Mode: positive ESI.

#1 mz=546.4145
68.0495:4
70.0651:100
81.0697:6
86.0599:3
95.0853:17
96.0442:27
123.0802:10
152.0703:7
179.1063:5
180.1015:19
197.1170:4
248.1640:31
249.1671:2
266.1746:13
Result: Ion formula probably C33H56NO5+. Another ion of the same compound would help confirm this. (p = 0.63). RT = 8.6 min.
Peak formulas, by exact mass: 68.0495 C4H6N+; 70.0651 C4H8N+; 81.0697 C6H9+; 95.0853 C7H11+; 96.0442 C5H6NO+; 123.0802 C8H11O+; 152.0703 C8H10NO2+; 179.1063 C11H15O2+; 180.1015 C10H14NO2+; 248.1640 C15H22NO2+; 266.1746 C15H24NO3+

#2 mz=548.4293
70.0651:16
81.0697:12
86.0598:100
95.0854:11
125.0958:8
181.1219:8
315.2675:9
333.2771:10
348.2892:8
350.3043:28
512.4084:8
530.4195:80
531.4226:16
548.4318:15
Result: Composition C33H58NO5+; not identified further. (p = 0.97). RT = 8.5 min.
Peak formulas, by exact mass: 70.0651 C4H8N+; 81.0697 C6H9+; 86.0598 C4H8NO+; 95.0854 C7H11+; 125.0958 C8H13O+; 181.1219 C11H17O2+; 315.2675 C22H35O+; 333.2771 C22H37O2+; 348.2892 C22H38NO2+; 350.3043 C22H40NO2+ (C11H18O3 lost); 512.4084 C33H54NO3+ (2 H2O lost); 530.4195 C33H56NO4+ (H2O lost); 548.4318 C33H58NO5+ precursor

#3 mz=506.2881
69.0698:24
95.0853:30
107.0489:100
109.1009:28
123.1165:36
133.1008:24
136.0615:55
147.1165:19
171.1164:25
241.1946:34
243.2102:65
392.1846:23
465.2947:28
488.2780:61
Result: Ion formula probably C31H40NO5+. Another ion of the same compound would help confirm this. (p = 0.59). RT = 7.4 min.
Peak formulas, by exact mass: 69.0698 C5H9+; 95.0853 C7H11+; 107.0489 C7H7O+; 109.1009 C8H13+; 123.1165 C9H15+; 133.1008 C10H13+; 147.1165 C11H15+; 171.1164 C13H15+; 241.1946 C18H25+; 243.2102 C18H27+; 392.1846 C24H26NO4+ (C7H14O lost); 488.2780 C31H38NO4+ (H2O lost)

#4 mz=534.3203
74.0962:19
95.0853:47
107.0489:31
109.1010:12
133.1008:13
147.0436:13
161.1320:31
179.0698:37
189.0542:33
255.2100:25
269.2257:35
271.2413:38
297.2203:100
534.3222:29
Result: Formula only (level 4): ion C33H44NO5+; adduct uncertain. RT = 8.0 min.
Peak formulas, by exact mass: 74.0962 C4H12N+; 95.0853 C7H11+; 107.0489 C7H7O+; 109.1010 C8H13+; 133.1008 C10H13+; 147.0436 C9H7O2+; 161.1320 C12H17+; 179.0698 C10H11O3+; 189.0542 C11H9O3+; 255.2100 C19H27+; 269.2257 C20H29+; 271.2413 C20H31+; 297.2203 C21H29O+; 534.3222 C33H44NO5+ precursor

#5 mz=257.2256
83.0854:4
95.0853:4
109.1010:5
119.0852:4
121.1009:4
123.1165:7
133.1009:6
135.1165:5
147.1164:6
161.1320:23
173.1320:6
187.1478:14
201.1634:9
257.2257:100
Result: Composition C19H29+; not identified further. (p = 1.00). RT = 7.5 min.
Peak formulas, by exact mass: 83.0854 C6H11+ (C13H18 lost); 95.0853 C7H11+ (C12H18 lost); 109.1010 C8H13+ (C11H16 lost); 119.0852 C9H11+ (C10H18 lost); 121.1009 C9H13+ (C10H16 lost); 123.1165 C9H15+ (C10H14 lost); 133.1009 C10H13+ (C9H16 lost); 135.1165 C10H15+ (C9H14 lost); 147.1164 C11H15+ (C8H14 lost); 161.1320 C12H17+ (C7H12 lost); 173.1320 C13H17+ (C6H12 lost); 187.1478 C14H19+ (C5H10 lost); 201.1634 C15H21+ (C4H8 lost); 257.2257 C19H29+ precursor

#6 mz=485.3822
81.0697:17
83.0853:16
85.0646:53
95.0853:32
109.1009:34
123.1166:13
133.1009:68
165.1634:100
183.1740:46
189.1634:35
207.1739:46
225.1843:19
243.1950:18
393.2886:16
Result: Composition C28H53O6+; not identified further. (p = 0.96). RT = 7.9 min.
Peak formulas, by exact mass: 81.0697 C6H9+; 83.0853 C6H11+; 85.0646 C5H9O+; 95.0853 C7H11+; 109.1009 C8H13+; 123.1166 C9H15+; 133.1009 C10H13+; 165.1634 C12H21+; 183.1740 C12H23O+; 189.1634 C14H21+; 207.1739 C14H23O+; 225.1843 C14H25O2+; 243.1950 C14H27O3+

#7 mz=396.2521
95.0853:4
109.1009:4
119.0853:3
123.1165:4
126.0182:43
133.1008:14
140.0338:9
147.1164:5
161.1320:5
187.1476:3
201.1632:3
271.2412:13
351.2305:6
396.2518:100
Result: Composition C25H34NO3+; not identified further. (p = 0.98). RT = 7.1 min.
Peak formulas, by exact mass: 95.0853 C7H11+; 109.1009 C8H13+; 119.0853 C9H11+; 123.1165 C9H15+; 126.0182 C5H4NO3+; 133.1008 C10H13+; 140.0338 C6H6NO3+; 147.1164 C11H15+; 161.1320 C12H17+; 187.1476 C14H19+; 201.1632 C15H21+ (C10H13NO3 lost); 271.2412 C20H31+ (C5H3NO3 lost); 351.2305 C24H31O2+ (CH3NO lost); 396.2518 C25H34NO3+ precursor

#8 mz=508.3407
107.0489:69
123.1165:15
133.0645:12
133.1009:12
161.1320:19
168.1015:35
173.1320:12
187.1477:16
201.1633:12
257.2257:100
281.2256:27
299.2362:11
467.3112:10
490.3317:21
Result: Precursor ion composition C32H46NO4+; no structure assigned. RT = 7.4 min.
Peak formulas, by exact mass: 107.0489 C7H7O+; 123.1165 C9H15+; 133.0645 C9H9O+; 133.1009 C10H13+; 161.1320 C12H17+; 168.1015 C9H14NO2+; 173.1320 C13H17+; 187.1477 C14H19+; 201.1633 C15H21+; 257.2257 C19H29+; 281.2256 C21H29+; 299.2362 C21H31O+; 490.3317 C32H44NO3+ (H2O lost)

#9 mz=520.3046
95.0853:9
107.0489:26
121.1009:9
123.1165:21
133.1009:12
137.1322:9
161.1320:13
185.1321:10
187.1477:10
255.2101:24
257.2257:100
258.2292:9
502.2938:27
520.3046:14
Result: Composition C32H42NO5+; not identified further. (p = 0.98). RT = 7.8 min.
Peak formulas, by exact mass: 95.0853 C7H11+; 107.0489 C7H7O+; 121.1009 C9H13+; 123.1165 C9H15+; 133.1009 C10H13+; 137.1322 C10H17+; 161.1320 C12H17+; 185.1321 C14H17+; 187.1477 C14H19+; 255.2101 C19H27+; 257.2257 C19H29+; 502.2938 C32H40NO4+ (H2O lost); 520.3046 C32H42NO5+ precursor

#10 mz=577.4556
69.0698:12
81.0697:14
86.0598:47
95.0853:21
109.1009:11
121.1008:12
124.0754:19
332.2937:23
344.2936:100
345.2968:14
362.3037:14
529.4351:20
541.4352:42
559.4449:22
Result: Composition C34H61N2O5+; not identified further. (p = 0.99). RT = 7.4 min.
Peak formulas, by exact mass: 69.0698 C5H9+; 81.0697 C6H9+; 86.0598 C4H8NO+; 95.0853 C7H11+; 109.1009 C8H13+; 121.1008 C9H13+; 124.0754 C7H10NO+; 332.2937 C22H38NO+; 344.2936 C23H38NO+; 362.3037 C23H40NO2+; 529.4351 C33H57N2O3+ (CH4O2 lost); 541.4352 C34H57N2O3+ (2 H2O lost); 559.4449 C34H59N2O4+ (H2O lost)

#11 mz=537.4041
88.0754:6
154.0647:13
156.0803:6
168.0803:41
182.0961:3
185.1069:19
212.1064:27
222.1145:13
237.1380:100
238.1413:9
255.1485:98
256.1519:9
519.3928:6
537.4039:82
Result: Level 4: C34H52N2O3 | [M+H]+. RT = 7.8 min.
Peak formulas, by exact mass: 88.0754 C4H10NO+; 154.0647 C11H8N+; 156.0803 C11H10N+; 168.0803 C12H10N+; 185.1069 C12H13N2+; 212.1064 C14H14NO+; 222.1145 C15H14N2+•; 237.1380 C16H17N2+; 255.1485 C16H19N2O+; 519.3928 C34H51N2O2+ (H2O lost); 537.4039 C34H53N2O3+ precursor

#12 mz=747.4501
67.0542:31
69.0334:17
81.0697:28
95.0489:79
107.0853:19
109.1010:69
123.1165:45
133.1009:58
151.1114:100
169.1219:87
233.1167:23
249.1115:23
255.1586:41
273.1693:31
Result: Composition C38H67O14+; not identified further. (p = 0.98). RT = 7.1 min.
Peak formulas, by exact mass: 67.0542 C5H7+; 69.0334 C4H5O+; 81.0697 C6H9+; 95.0489 C6H7O+; 107.0853 C8H11+; 109.1010 C8H13+; 123.1165 C9H15+; 133.1009 C10H13+; 151.1114 C10H15O+; 169.1219 C10H17O2+; 233.1167 C14H17O3+; 249.1115 C14H17O4+; 255.1586 C14H23O4+; 273.1693 C14H25O5+

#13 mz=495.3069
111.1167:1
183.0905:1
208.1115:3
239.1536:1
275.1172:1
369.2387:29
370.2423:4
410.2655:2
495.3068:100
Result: Composition C29H44NaO5+; not identified further. Another ion of the same compound would help confirm this. (p = 0.96). RT = 8.2 min.
Peak formulas, by exact mass: 369.2387 C22H34NaO3+ (C7H10O2 lost); 495.3068 C29H44NaO5+ precursor

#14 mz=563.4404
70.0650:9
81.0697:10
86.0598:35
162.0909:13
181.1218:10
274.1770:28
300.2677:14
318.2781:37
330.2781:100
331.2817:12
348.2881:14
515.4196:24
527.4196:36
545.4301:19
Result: Composition C33H59N2O5+; not identified further. (p = 0.97). RT = 7.3 min.
Peak formulas, by exact mass: 70.0650 C4H8N+; 81.0697 C6H9+; 86.0598 C4H8NO+; 162.0909 C10H12NO+; 181.1218 C11H17O2+; 300.2677 C21H34N+; 318.2781 C21H36NO+; 330.2781 C22H36NO+; 348.2881 C22H38NO2+; 515.4196 C32H55N2O3+ (CH4O2 lost); 527.4196 C33H55N2O3+ (2 H2O lost); 545.4301 C33H57N2O4+ (H2O lost)

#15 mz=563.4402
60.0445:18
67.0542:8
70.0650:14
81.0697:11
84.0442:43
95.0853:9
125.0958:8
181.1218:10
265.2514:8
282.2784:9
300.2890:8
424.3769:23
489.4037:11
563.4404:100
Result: Ion formula probably C33H59N2O5+. (p = 0.76). RT = 8.8 min.
Peak formulas, by exact mass: 60.0445 C2H6NO+; 67.0542 C5H7+; 70.0650 C4H8N+; 81.0697 C6H9+; 84.0442 C4H6NO+; 95.0853 C7H11+; 125.0958 C8H13O+; 181.1218 C11H17O2+; 265.2514 C18H33O+; 282.2784 C18H36NO+; 300.2890 C18H38NO2+; 424.3769 C26H50NO3+ (C7H9NO2 lost); 489.4037 C30H53N2O3+ (C3H6O2 lost); 563.4404 C33H59N2O5+ precursor

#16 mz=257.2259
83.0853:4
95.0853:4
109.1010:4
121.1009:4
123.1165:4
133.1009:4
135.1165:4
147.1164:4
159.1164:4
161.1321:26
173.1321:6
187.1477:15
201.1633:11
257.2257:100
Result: Composition C19H29+; not identified further. (p = 0.99). RT = 8.3 min.
Peak formulas, by exact mass: 83.0853 C6H11+ (C13H18 lost); 95.0853 C7H11+ (C12H18 lost); 109.1010 C8H13+ (C11H16 lost); 121.1009 C9H13+ (C10H16 lost); 123.1165 C9H15+ (C10H14 lost); 133.1009 C10H13+ (C9H16 lost); 135.1165 C10H15+ (C9H14 lost); 147.1164 C11H15+ (C8H14 lost); 159.1164 C12H15+ (C7H14 lost); 161.1321 C12H17+ (C7H12 lost); 173.1321 C13H17+ (C6H12 lost); 187.1477 C14H19+ (C5H10 lost); 201.1633 C15H21+ (C4H8 lost); 257.2257 C19H29+ precursor

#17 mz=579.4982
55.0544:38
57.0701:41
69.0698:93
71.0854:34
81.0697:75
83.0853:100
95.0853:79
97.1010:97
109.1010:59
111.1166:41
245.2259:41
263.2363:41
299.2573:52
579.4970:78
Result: Composition C36H67O5+; not identified further. Another ion of the same compound would help confirm this. (p = 0.96). RT = 7.4 min.
Peak formulas, by exact mass: 55.0544 C4H7+; 57.0701 C4H9+; 69.0698 C5H9+; 71.0854 C5H11+; 81.0697 C6H9+; 83.0853 C6H11+; 95.0853 C7H11+; 97.1010 C7H13+; 109.1010 C8H13+; 111.1166 C8H15+; 245.2259 C18H29+; 263.2363 C18H31O+; 299.2573 C18H35O3+; 579.4970 C36H67O5+ precursor

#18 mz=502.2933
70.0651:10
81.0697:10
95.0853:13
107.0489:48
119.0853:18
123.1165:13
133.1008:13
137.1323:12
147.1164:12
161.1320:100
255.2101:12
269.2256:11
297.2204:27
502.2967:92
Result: Composition C32H40NO4+; not identified further. Possibly formed in the source. (p = 0.99). RT = 7.2 min.
Peak formulas, by exact mass: 70.0651 C4H8N+; 81.0697 C6H9+; 95.0853 C7H11+; 107.0489 C7H7O+; 119.0853 C9H11+; 123.1165 C9H15+; 133.1008 C10H13+; 137.1323 C10H17+; 147.1164 C11H15+; 161.1320 C12H17+; 255.2101 C19H27+; 269.2256 C20H29+; 297.2204 C21H29O+; 502.2967 C32H40NO4+ precursor

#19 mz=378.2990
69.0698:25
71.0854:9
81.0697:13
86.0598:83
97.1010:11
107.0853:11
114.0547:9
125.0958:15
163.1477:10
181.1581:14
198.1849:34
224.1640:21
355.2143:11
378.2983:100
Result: Composition C23H40NO3+; not identified further. (p = 0.95). RT = 7.5 min.
Peak formulas, by exact mass: 69.0698 C5H9+; 71.0854 C5H11+; 81.0697 C6H9+; 86.0598 C4H8NO+; 97.1010 C7H13+; 107.0853 C8H11+; 114.0547 C5H8NO2+; 125.0958 C8H13O+; 163.1477 C12H19+; 181.1581 C12H21O+ (C11H19NO2 lost); 198.1849 C12H24NO+ (C11H16O2 lost); 224.1640 C13H22NO2+ (C10H18O lost); 378.2983 C23H40NO3+ precursor

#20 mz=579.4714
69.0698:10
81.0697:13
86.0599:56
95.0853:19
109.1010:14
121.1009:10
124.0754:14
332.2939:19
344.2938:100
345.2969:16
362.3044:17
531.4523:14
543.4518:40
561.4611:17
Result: Ion formula probably C34H63N2O5+. (p = 0.78). RT = 7.3 min.
Peak formulas, by exact mass: 69.0698 C5H9+; 81.0697 C6H9+; 86.0599 C4H8NO+; 95.0853 C7H11+; 109.1010 C8H13+; 121.1009 C9H13+; 124.0754 C7H10NO+; 332.2939 C22H38NO+; 344.2938 C23H38NO+; 362.3044 C23H40NO2+; 531.4523 C33H59N2O3+ (CH4O2 lost); 543.4518 C34H59N2O3+ (2 H2O lost); 561.4611 C34H61N2O4+ (H2O lost)

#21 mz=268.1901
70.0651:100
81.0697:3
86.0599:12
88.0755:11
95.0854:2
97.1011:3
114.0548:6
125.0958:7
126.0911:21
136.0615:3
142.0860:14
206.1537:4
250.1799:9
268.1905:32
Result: Level 3: related to the [M+H]+ ion of 1-[2-(hydroxymethyl)pyrrolidin-1-yl]-2-methyldec-8-ene-1,3-dione, CC=CCCCCC(=O)C(C)C(=O)N1CCCC1CO, with -CH2 (-14.0157 Da). Formula C15H25NO3, [M+H]+. The formula is firmer than the structure. RT = 7.4 min.
Peak formulas, by exact mass: 70.0651 C4H8N+ (C11H18O3 lost); 81.0697 C6H9+ (C9H17NO3 lost); 86.0599 C4H8NO+ (C11H18O2 lost); 88.0755 C4H10NO+ (C11H16O2 lost); 95.0854 C7H11+ (C8H15NO3 lost); 97.1011 C7H13+ (C8H13NO3 lost); 114.0548 C5H8NO2+ (C10H18O lost); 125.0958 C8H13O+ (C7H13NO2 lost); 126.0911 C7H12NO+ (C8H14O2 lost); 250.1799 C15H24NO2+ (H2O lost); 268.1905 C15H26NO3+ precursor

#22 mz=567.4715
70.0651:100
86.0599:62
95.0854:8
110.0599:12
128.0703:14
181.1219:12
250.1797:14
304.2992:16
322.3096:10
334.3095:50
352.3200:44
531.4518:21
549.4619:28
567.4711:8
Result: Composition C33H63N2O5+; not identified further. (p = 0.94). RT = 7.7 min.
Peak formulas, by exact mass: 70.0651 C4H8N+; 86.0599 C4H8NO+; 95.0854 C7H11+; 110.0599 C6H8NO+; 128.0703 C6H10NO2+; 181.1219 C11H17O2+; 250.1797 C15H24NO2+; 304.2992 C21H38N+; 322.3096 C21H40NO+; 334.3095 C22H40NO+; 352.3200 C22H42NO2+; 531.4518 C33H59N2O3+ (2 H2O lost); 549.4619 C33H61N2O4+ (H2O lost); 567.4711 C33H63N2O5+ precursor

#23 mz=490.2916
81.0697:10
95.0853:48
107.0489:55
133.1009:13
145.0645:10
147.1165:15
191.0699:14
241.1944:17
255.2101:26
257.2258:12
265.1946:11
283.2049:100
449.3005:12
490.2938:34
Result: Composition C31H40NO4+; not identified further. (p = 0.99). RT = 7.2 min.
Peak formulas, by exact mass: 81.0697 C6H9+; 95.0853 C7H11+; 107.0489 C7H7O+; 133.1009 C10H13+; 145.0645 C10H9O+; 147.1165 C11H15+; 191.0699 C11H11O3+; 241.1944 C18H25+; 255.2101 C19H27+; 257.2258 C19H29+; 265.1946 C20H25+; 283.2049 C20H27O+; 490.2938 C31H40NO4+ precursor

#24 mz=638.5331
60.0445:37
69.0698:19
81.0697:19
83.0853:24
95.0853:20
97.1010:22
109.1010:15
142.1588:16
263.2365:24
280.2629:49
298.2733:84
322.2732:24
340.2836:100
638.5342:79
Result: Composition C38H72NO6+; not identified further. Another ion of the same compound would help confirm this. (p = 0.92). RT = 7.4 min.
Peak formulas, by exact mass: 60.0445 C2H6NO+; 69.0698 C5H9+; 81.0697 C6H9+; 83.0853 C6H11+; 95.0853 C7H11+; 97.1010 C7H13+; 109.1010 C8H13+; 142.1588 C9H20N+; 263.2365 C18H31O+; 280.2629 C18H34NO+; 298.2733 C18H36NO2+; 322.2732 C20H36NO2+; 340.2836 C20H38NO3+; 638.5342 C38H72NO6+ precursor

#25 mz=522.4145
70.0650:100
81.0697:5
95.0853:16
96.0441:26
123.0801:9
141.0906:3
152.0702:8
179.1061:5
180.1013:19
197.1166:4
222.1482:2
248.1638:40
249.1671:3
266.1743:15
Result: Composition C31H56NO5+; not identified further. (p = 0.97). RT = 8.9 min.
Peak formulas, by exact mass: 70.0650 C4H8N+; 81.0697 C6H9+; 95.0853 C7H11+; 96.0441 C5H6NO+; 123.0801 C8H11O+; 152.0702 C8H10NO2+; 179.1061 C11H15O2+; 180.1013 C10H14NO2+; 197.1166 C11H17O3+; 248.1638 C15H22NO2+; 266.1743 C15H24NO3+

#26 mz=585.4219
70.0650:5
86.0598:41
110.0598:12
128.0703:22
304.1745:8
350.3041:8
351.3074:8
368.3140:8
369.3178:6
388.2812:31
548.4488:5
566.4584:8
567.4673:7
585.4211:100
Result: Composition C33H58N2NaO5+; not identified further. Another ion of the same compound would help confirm this. (p = 0.95). RT = 7.3 min.
Peak formulas, by exact mass: 70.0650 C4H8N+; 86.0598 C4H8NO+; 110.0598 C6H8NO+; 128.0703 C6H10NO2+; 304.1745 C15H25N2NaO3+•; 350.3041 C22H40NO2+; 368.3140 C22H42NO3+; 388.2812 C22H39NNaO3+ (C11H19NO2 lost); 585.4211 C33H58N2NaO5+ precursor

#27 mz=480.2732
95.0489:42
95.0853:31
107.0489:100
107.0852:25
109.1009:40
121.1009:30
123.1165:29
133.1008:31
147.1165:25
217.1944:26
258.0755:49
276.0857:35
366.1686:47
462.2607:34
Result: Ion formula probably C29H38NO5+. (p = 0.87). RT = 7.3 min.
Peak formulas, by exact mass: 95.0489 C6H7O+; 95.0853 C7H11+; 107.0489 C7H7O+; 107.0852 C8H11+; 109.1009 C8H13+; 121.1009 C9H13+; 123.1165 C9H15+; 133.1008 C10H13+; 147.1165 C11H15+; 217.1944 C16H25+; 258.0755 C14H12NO4+; 276.0857 C14H14NO5+; 366.1686 C22H24NO4+ (C7H14O lost)

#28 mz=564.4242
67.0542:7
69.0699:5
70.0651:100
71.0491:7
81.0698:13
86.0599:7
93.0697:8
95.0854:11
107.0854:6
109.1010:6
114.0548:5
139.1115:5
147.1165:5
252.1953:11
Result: Composition C33H58NO6+; not identified further. (p = 0.97). RT = 8.4 min.
Peak formulas, by exact mass: 67.0542 C5H7+; 69.0699 C5H9+; 70.0651 C4H8N+; 71.0491 C4H7O+; 81.0698 C6H9+; 86.0599 C4H8NO+; 93.0697 C7H9+; 95.0854 C7H11+; 107.0854 C8H11+; 109.1010 C8H13+; 114.0548 C5H8NO2+; 139.1115 C9H15O+; 147.1165 C11H15+; 252.1953 C15H26NO2+

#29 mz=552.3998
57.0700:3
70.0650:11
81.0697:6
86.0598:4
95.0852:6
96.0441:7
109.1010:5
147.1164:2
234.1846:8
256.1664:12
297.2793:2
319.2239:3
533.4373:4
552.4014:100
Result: Composition C30H54N3O6+; not identified further. Another ion of the same compound would help confirm this. (p = 0.93). RT = 8.7 min.
Peak formulas, by exact mass: 57.0700 C4H9+; 70.0650 C4H8N+; 81.0697 C6H9+; 86.0598 C4H8NO+; 95.0852 C7H11+; 96.0441 C5H6NO+; 109.1010 C8H13+; 147.1164 C11H15+; 234.1846 C15H24NO+; 319.2239 C18H29N3O2+•; 552.4014 C30H54N3O6+ precursor

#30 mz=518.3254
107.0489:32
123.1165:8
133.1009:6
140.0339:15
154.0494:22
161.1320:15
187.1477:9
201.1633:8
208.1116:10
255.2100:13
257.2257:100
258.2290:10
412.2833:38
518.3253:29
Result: The ion is best explained as C33H44NO4+. RT = 8.0 min.
Peak formulas, by exact mass: 107.0489 C7H7O+; 123.1165 C9H15+; 133.1009 C10H13+; 140.0339 C6H6NO3+; 154.0494 C7H8NO3+; 161.1320 C12H17+; 187.1477 C14H19+; 201.1633 C15H21+; 208.1116 C15H14N+; 255.2100 C19H27+; 257.2257 C19H29+; 412.2833 C26H38NO3+ (C7H6O lost); 518.3253 C33H44NO4+ precursor

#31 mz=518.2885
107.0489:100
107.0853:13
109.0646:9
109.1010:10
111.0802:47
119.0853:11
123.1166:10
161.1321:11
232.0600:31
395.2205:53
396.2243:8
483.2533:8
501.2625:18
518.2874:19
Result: Composition C32H40NO5+; not identified further. (p = 0.96). RT = 7.4 min.
Peak formulas, by exact mass: 107.0489 C7H7O+; 107.0853 C8H11+; 109.0646 C7H9O+; 109.1010 C8H13+; 111.0802 C7H11O+; 119.0853 C9H11+; 123.1166 C9H15+; 161.1321 C12H17+; 232.0600 C12H10NO4+; 395.2205 C25H31O4+ (C7H9NO lost); 483.2533 C32H35O4+ (H2O + NH3 lost); 501.2625 C32H37O5+ (NH3 lost); 518.2874 C32H40NO5+ precursor

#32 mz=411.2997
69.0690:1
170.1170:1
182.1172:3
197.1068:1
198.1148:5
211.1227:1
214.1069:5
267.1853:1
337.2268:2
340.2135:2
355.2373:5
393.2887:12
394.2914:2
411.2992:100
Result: Formula C26H38N2O2 ([M+H]+), rings plus double bonds: 9. No structure assigned. RT = 8.3 min.
Peak formulas, by exact mass: 69.0690 C5H9+; 170.1170 C9H16NO2+; 182.1172 C10H16NO2+; 197.1068 C13H13N2+; 198.1148 C13H14N2+•; 211.1227 C14H15N2+; 267.1853 C18H23N2+ (C8H16O2 lost); 337.2268 C22H29N2O+ (C4H10O lost); 340.2135 C21H28N2O2+•; 355.2373 C22H31N2O2+ (C4H8 lost); 393.2887 C26H37N2O+ (H2O lost); 411.2992 C26H39N2O2+ precursor

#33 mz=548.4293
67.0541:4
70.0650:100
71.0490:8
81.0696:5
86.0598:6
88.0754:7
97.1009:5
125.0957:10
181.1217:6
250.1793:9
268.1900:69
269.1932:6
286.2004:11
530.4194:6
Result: C33H58NO5+; most likely C33H57NO5 as [M+H]+. No structure assigned. (p = 0.82). RT = 8.8 min.
Peak formulas, by exact mass: 67.0541 C5H7+; 70.0650 C4H8N+; 71.0490 C4H7O+; 81.0696 C6H9+; 86.0598 C4H8NO+; 88.0754 C4H10NO+; 97.1009 C7H13+; 125.0957 C8H13O+; 181.1217 C11H17O2+; 250.1793 C15H24NO2+; 268.1900 C15H26NO3+; 286.2004 C15H28NO4+; 530.4194 C33H56NO4+ (H2O lost)

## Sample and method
Study organism: Alternaria
Mass spectrometer: Q Exactive
Run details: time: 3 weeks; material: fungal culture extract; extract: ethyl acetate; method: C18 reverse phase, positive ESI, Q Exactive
Data set: Chemical and Genetic Fungal Diversity
